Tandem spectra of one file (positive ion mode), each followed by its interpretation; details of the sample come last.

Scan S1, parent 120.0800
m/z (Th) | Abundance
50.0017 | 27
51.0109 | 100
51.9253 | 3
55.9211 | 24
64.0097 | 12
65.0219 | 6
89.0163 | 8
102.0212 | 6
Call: Ion formula C8H10N+; adduct and structure open. Confidence 0.99. tR 38 s.
Peak formulas, by exact mass: 50.0017 C3N+ loss of C5H10

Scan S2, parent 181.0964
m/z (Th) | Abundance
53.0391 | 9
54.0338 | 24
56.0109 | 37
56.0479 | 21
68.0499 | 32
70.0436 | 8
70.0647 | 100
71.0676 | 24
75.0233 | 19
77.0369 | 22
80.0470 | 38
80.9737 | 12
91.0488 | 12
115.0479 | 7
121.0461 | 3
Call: Ion formula C9H13N2O2+; adduct and structure open. Confidence 1.00. tR 39 s.
Peak formulas, by exact mass: 91.0488 C2H7N2O2+ loss of C7H6; 77.0369 C6H5+; 70.0647 C4H8N+; 68.0499 C4H6N+; 56.0479 C3H6N+; 54.0338 C3H4N+; 53.0391 C4H5+

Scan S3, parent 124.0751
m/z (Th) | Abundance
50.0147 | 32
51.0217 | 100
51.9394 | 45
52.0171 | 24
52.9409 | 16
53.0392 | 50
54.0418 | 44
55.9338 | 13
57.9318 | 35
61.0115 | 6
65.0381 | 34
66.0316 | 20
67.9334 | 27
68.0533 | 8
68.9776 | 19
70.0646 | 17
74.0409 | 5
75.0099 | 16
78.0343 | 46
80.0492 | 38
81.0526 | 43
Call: Likely formula C7H9NO ([M+H]+, ion C7H10NO+). Confidence 0.92. tR 43 s.
Peak formulas, by exact mass: 80.0492 C5H6N+ loss of C2H4O; 78.0343 C5H4N+ loss of C2H6O; 70.0646 C4H8N+ loss of C3H2O; 65.0381 C5H5+ loss of C2H5NO; 53.0392 C4H5+ loss of C3H5NO; 52.0171 C3H2N+ loss of C4H8O; 51.0217 C4H3+ loss of C3H7NO
Structure candidates for C7H9NO [M+H]+, most likely first: 2-(Pyridin-2-yl)ethanol, OCCc1ccccn1, p=0.30; 3-(2H-pyrrol-2-yl)prop-1-en-2-ol, C=C(O)CC1C=CC=N1, p=0.04; not listed, p=0.66

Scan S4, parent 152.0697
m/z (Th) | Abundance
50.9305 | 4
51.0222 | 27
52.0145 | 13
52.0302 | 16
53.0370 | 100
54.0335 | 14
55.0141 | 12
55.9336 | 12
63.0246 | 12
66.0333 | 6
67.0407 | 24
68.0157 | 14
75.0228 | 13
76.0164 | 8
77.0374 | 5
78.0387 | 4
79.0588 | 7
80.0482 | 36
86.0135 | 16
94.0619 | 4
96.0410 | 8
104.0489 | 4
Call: Likely formula C8H9NO2 ([M+H]+, ion C8H10NO2+). Confidence 0.93. tR 57 s.
Peak formulas, by exact mass: 80.0482 C5H6N+ loss of C3H4O2; 77.0374 C6H5+ loss of C2H5NO2; 66.0333 C4H4N+ loss of C4H6O2; 54.0335 C3H4N+ loss of C5H6O2; 53.0370 C4H5+ loss of C4H5NO2; 51.0222 C4H3+

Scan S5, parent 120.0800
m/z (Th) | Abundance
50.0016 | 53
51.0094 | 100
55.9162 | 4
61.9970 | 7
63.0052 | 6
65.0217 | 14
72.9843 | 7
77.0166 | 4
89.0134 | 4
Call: Ion formula C8H10N+; adduct and structure open. Confidence 0.99. tR 80 s.
Peak formulas, by exact mass: 50.0016 C3N+ loss of C5H10

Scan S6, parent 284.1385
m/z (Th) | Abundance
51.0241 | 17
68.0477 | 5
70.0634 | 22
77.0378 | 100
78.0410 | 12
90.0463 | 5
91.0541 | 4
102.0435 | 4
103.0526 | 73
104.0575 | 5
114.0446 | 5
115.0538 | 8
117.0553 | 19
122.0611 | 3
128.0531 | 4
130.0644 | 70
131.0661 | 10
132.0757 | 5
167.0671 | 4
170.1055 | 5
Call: [M+H]+ of C16H17N3O2. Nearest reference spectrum cyclo(L-Trp-L-Pro), O=C1NC(Cc2c[nH]c3ccccc23)C(=O)N2CCCC12; the fit is partial, so an isomer is as likely. (Carboxylic acids and derivatives). tR 83 s.
Peak formulas, by exact mass: 132.0757 C4H10N3O2+; 130.0644 C9H8N+; 115.0538 C9H7+; 103.0526 C8H7+; 91.0541 C7H7+; 77.0378 C6H5+; 70.0634 C4H8N+; 51.0241 C4H3+

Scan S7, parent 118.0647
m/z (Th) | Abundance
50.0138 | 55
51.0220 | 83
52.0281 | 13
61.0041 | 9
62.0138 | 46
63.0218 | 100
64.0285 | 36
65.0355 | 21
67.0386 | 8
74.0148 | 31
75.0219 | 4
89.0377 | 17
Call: Ion formula C8H8N+; adduct and structure open. Class: Indoles and derivatives. Confidence 1.00. tR 89 s.
Peak formulas, by exact mass: 89.0377 C7H5+ loss of CH3N; 63.0218 C5H3+ loss of C3H5N; 51.0220 C4H3+ loss of C4H5N

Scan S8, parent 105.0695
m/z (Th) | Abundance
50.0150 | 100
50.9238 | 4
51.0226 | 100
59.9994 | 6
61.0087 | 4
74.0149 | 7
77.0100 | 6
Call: Ion formula C8H9+; adduct and structure open. Confidence 1.00. tR 90 s.
Peak formulas, by exact mass: 51.0226 C4H3+ loss of C4H6

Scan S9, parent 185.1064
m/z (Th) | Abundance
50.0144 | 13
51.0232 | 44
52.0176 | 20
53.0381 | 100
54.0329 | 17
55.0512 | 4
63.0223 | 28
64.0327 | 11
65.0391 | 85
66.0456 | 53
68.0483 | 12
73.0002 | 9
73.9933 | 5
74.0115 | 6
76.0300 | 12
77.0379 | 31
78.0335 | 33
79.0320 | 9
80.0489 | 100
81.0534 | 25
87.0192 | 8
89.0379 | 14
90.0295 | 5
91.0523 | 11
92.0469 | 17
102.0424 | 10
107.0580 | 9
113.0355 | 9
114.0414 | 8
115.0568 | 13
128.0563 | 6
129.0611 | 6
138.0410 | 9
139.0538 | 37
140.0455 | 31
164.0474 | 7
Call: Likely formula C12H12N2 ([M+H]+, ion C12H13N2+). Confidence 0.97. tR 111 s.
Peak formulas, by exact mass: 139.0538 C11H7+ loss of CH6N2; 91.0523 C7H7+ loss of C5H6N2; 89.0379 C7H5+ loss of C5H8N2; 80.0489 C5H6N+; 78.0335 C5H4N+; 77.0379 C6H5+; 65.0391 C5H5+; 63.0223 C5H3+; 54.0329 C3H4N+; 53.0381 C4H5+; 52.0176 C3H2N+; 51.0232 C4H3+

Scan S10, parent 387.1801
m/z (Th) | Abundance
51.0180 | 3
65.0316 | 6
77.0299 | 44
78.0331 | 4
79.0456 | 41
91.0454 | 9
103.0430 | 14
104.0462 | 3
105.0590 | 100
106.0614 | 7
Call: Not annotated. tR 117 s.

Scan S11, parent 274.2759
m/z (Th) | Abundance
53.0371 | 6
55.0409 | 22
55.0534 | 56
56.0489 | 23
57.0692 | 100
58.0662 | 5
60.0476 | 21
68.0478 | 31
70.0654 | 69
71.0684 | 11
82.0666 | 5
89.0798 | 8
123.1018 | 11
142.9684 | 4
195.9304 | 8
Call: Formula C16H35NO2, ion [M+H]+. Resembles Lauryldiethanolamine (C(CO)N(CCO)CCCCCCCCCCCC) but not peak for peak; possibly an isomer. Branching and double-bond position are not determined by this spectrum. tR 119 s.
Peak formulas, by exact mass: 70.0654 C4H8N+; 68.0478 C4H6N+; 58.0662 C3H8N+; 57.0692 C4H9+; 56.0489 C3H6N+; 55.0534 C4H7+

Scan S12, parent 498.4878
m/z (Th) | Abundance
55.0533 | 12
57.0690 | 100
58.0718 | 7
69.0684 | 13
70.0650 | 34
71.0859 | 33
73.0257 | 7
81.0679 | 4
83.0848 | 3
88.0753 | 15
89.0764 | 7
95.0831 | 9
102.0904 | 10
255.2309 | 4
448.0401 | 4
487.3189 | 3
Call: Ion formula C31H64NO3+; adduct and structure open. Confidence 0.93. tR 165 s.
Peak formulas, by exact mass: 71.0859 C5H11+; 69.0684 C5H9+; 57.0690 C4H9+; 55.0533 C4H7+

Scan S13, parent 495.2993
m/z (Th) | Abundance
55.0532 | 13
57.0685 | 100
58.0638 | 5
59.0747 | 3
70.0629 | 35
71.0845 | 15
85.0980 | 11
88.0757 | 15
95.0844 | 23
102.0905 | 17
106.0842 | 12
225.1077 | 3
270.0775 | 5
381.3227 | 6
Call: Likely formula C29H45O3P ([M+Na]+, ion C29H45NaO3P+). Class: Benzene and substituted derivatives. This ion alone may not settle the call. Confidence 0.91. tR 189 s.
Peak formulas, by exact mass: 71.0845 C5H11+; 57.0685 C4H9+; 55.0532 C4H7+

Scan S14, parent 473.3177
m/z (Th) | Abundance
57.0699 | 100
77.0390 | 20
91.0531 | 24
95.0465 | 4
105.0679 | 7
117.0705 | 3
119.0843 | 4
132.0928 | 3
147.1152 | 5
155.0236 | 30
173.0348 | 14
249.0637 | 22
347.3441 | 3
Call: Likely formula C29H45O3P ([M+H]+, ion C29H46O3P+). Class: Benzene and substituted derivatives. Confidence 0.97. tR 190 s.
Peak formulas, by exact mass: 173.0348 C7H10O3P+; 147.1152 C11H15+; 119.0843 C9H11+; 105.0679 C8H9+; 91.0531 C7H7+; 77.0390 C6H5+; 57.0699 C4H9+
Structure candidates for C29H45O3P [M+H]+, most likely first: CC(C)(C)c1ccc(OP(C)(=O)Oc2ccc(C(C)(C)C)cc2C(C)(C)C)c(C(C)(C)C)c1, p=0.30; bis(2,4-ditert-butylphenyl) methyl phosphite, COP(Oc1ccc(C(C)(C)C)cc1C(C)(C)C)Oc1ccc(C(C)(C)C)cc1C(C)(C)C, p=0.27; bis[4-tert-butyl-2-(2-methylpropyl)phenyl] methyl phosphite, COP(Oc1ccc(C(C)(C)C)cc1CC(C)C)Oc1ccc(C(C)(C)C)cc1CC(C)C, p=0.05; Cc1cc(C(C)(C)C)cc(C(C)(C)C)c1OP(O)Oc1ccc(C(C)(C)C)cc1C(C)(C)C, p=0.04; not listed, p=0.34

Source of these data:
Organism or sample type: Antarctic bacteria
Instrument: Agilent QTOF
Study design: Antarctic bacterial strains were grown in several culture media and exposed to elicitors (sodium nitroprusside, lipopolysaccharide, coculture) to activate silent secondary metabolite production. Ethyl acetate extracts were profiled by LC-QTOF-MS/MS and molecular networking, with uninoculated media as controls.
Sample metadata: medium: M2; treatment: sodium nitroprusside (SNP)
Data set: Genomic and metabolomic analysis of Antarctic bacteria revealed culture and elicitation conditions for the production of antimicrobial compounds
